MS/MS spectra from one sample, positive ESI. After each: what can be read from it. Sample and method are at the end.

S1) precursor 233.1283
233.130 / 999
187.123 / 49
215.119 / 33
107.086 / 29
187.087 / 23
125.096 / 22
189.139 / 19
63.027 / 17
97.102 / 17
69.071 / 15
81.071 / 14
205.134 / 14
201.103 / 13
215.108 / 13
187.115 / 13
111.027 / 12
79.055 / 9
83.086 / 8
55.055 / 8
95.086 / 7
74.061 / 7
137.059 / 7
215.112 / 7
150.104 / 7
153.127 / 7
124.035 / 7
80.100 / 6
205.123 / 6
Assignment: Ion formula C13H17N2O2+; adduct and structure open. RT = 119 s.
Peak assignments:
- 233.130 = precursor
- 215.119 = C13H15N2O+ loss of H2O
- 205.134 = C12H17N2O+ loss of CO
- 201.103 = C12H13N2O+ loss of CH4O
- 189.139 = C12H17N2+ loss of CO2
- 187.123 = C12H15N2+ loss of CH2O2
- 187.087 = C11H11N2O+ loss of C2H6O
- 150.104 = C10H14O+•
- 137.059 = C8H9O2+ loss of C5H8N2
- 125.096 = C8H13O+
- 107.086 = C8H11+
- 97.102 = C7H13+
- 95.086 = C7H11+
- 83.086 = C6H11+
- 81.071 = C6H9+
- 79.055 = C6H7+
- 74.061 = C3H8NO+
- 69.071 = C5H9+
- 55.055 = C4H7+

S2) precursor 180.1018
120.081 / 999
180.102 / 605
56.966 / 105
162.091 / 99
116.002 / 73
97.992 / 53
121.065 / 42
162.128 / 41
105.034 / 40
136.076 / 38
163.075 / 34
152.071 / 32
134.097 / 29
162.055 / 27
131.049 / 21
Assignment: Ion formula C10H14NO2+; adduct and structure open. RT = 120 s.
Peak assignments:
- 180.102 = precursor
- 162.091 = C10H12NO+ loss of H2O
- 121.065 = C8H9O+ loss of C2H5NO
- 120.081 = C8H10N+ loss of C2H4O2

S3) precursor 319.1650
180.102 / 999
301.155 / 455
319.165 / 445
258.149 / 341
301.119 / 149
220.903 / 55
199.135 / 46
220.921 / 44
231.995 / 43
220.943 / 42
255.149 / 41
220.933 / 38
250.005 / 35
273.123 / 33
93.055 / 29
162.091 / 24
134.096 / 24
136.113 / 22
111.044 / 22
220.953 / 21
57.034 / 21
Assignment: C17H23N2O4+; most likely C17H22N2O4 as [M+H]+. No structure assigned. Class: Pyrroles. RT = 121 s.
Structure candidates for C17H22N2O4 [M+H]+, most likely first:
- Cc1c(C(=O)O)[nH]c(C(C)(C)c2[nH]c(C(=O)O)c(C)c2C)c1C (0.15)
- not listed (0.85)
Peak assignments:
- 319.165 = precursor
- 301.155 = C17H21N2O3+ loss of H2O
- 258.149 = C16H20NO2+ loss of CH3NO2
- 255.149 = C16H19N2O+ loss of CH2O2 + H2O
- 180.102 = C10H14NO2+

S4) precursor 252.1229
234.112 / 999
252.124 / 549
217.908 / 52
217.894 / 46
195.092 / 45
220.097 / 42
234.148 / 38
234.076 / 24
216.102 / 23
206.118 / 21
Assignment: C13H18NO4+; most likely C13H17NO4 as [M+H]+. No structure assigned. RT = 123 s.
Peak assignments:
- 252.124 = precursor
- 234.112 = C13H16NO3+ loss of H2O
- 220.097 = C12H14NO3+ loss of CH4O

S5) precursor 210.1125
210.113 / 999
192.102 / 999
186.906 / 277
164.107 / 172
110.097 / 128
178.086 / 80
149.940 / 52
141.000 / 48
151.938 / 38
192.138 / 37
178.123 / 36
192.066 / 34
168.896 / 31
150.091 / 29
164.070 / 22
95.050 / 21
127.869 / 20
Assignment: C11H16NO3+; most likely C11H15NO3 as [M+H]+. No structure assigned. RT = 118 s.
Peak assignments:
- 210.113 = precursor
- 192.102 = C11H14NO2+ loss of H2O
- 178.086 = C10H12NO2+ loss of CH4O
- 164.107 = C10H14NO+ loss of CH2O2
- 110.097 = C7H12N+

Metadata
Source given for the study: environmental samples
Study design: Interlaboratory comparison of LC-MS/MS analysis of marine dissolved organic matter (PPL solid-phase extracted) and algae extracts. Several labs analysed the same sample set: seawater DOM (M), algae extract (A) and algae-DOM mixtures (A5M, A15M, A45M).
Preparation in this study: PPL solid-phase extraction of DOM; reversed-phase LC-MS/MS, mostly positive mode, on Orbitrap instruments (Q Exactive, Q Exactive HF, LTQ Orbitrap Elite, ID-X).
This injection: extract: PPL solid-phase extraction; method: laboratory 8; material: algae extract 45% in marine DOM
Title: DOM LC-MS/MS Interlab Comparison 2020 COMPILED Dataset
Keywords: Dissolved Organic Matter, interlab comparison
